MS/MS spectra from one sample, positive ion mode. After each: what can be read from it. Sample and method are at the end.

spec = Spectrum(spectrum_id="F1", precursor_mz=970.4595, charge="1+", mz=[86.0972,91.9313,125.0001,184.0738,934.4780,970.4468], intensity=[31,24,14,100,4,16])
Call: No confident match or formula. Retention time: 8.6 min.

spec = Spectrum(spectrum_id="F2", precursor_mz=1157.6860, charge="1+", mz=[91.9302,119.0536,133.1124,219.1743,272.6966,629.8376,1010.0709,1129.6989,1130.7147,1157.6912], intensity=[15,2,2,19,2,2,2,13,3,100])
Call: Unassigned. Retention time: 8.6 min.

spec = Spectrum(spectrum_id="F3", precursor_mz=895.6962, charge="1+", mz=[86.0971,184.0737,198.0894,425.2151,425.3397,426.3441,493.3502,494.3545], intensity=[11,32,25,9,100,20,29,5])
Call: No annotation. Retention time: 8.7 min.

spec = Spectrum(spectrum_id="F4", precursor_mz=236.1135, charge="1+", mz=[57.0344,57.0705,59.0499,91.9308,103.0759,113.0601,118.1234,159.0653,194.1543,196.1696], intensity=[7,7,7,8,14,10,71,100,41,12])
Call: The ion is C9H18NO6+. Estimated probability 0.98. Retention time: 8.8 min.
Peak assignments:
  57.0344: C3H5O+
  57.0705: C4H9+
  59.0499: C3H7O+
  103.0759: C5H11O2+
  113.0601: C6H9O2+
  159.0653: C7H11O4+ loss of C2H7NO2

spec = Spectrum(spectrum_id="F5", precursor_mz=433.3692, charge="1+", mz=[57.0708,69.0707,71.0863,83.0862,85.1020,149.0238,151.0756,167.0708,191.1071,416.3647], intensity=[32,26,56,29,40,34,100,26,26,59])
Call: The ion is C28H49O3+. Likely class: Prenol lipids. Estimated probability 0.99. Retention time: 8.9 min.
Peak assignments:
  57.0708: C4H9+
  69.0707: C5H9+
  71.0863: C5H11+
  83.0862: C6H11+
  85.1020: C6H13+
  151.0756: C9H11O2+
  167.0708: C9H11O3+
  191.1071: C12H15O2+
  416.3647: C28H48O2+•
Chance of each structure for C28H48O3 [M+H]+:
  beta-Tocopheryl quinone, CC1=CC(=O)C(C)=C(CCC(C)(O)CCCC(C)CCCC(C)CCCC(C)C)C1=O: 0.12
  CC1=C(C)C2(O)OC(C)(CCCC(C)CCCC(C)CCCC(C)C)CCC2=CC1=O: 0.12
  gamma-tocopherylquinone, CC1=C(C)C(=O)C(CCC(C)(O)CCCC(C)CCCC(C)CCCC(C)C)=CC1=O: 0.06
  none of these: 0.70

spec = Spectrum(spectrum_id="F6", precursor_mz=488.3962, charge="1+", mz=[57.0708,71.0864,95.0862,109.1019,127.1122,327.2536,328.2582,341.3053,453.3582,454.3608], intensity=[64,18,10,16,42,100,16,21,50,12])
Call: Ion formula probably C27H54NO6+. Retention time: 8.9 min.
Peak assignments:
  57.0708: C4H9+
  71.0864: C5H11+
  95.0862: C7H11+
  109.1019: C8H13+
  127.1122: C8H15O+
  327.2536: C19H35O4+
  341.3053: C21H41O3+
  453.3582: C27H49O5+ loss of H2O + NH3

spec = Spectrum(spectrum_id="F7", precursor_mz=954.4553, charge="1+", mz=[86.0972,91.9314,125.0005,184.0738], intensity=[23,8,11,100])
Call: No annotation. Retention time: 9.0 min.

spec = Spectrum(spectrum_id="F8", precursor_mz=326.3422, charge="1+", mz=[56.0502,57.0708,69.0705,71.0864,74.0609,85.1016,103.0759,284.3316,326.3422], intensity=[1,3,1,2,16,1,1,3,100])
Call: C21H44NO+; most likely C21H43NO as [M+H]+. No structure assigned. Estimated probability 0.95. Retention time: 9.1 min.
Peak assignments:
  56.0502: C3H6N+
  57.0708: C4H9+
  69.0705: C5H9+
  71.0864: C5H11+
  74.0609: C3H8NO+
  85.1016: C6H13+
  284.3316: C19H42N+ loss of C2H2O
  326.3422: C21H44NO+ (precursor)
Chance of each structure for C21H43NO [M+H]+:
  N-methyl-N-octadecylacetamide, CCCCCCCCCCCCCCCCCCN(C)C(C)=O: 0.48
  none of these: 0.52

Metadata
Organism: Homo sapiens
MS platform: Q-Exactive
Preparation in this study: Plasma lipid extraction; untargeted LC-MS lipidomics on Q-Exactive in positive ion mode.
Method: positive mode LC-MS, Q-Exactive
Clinical group: early-stage lung cancer
Material: plasma
Title: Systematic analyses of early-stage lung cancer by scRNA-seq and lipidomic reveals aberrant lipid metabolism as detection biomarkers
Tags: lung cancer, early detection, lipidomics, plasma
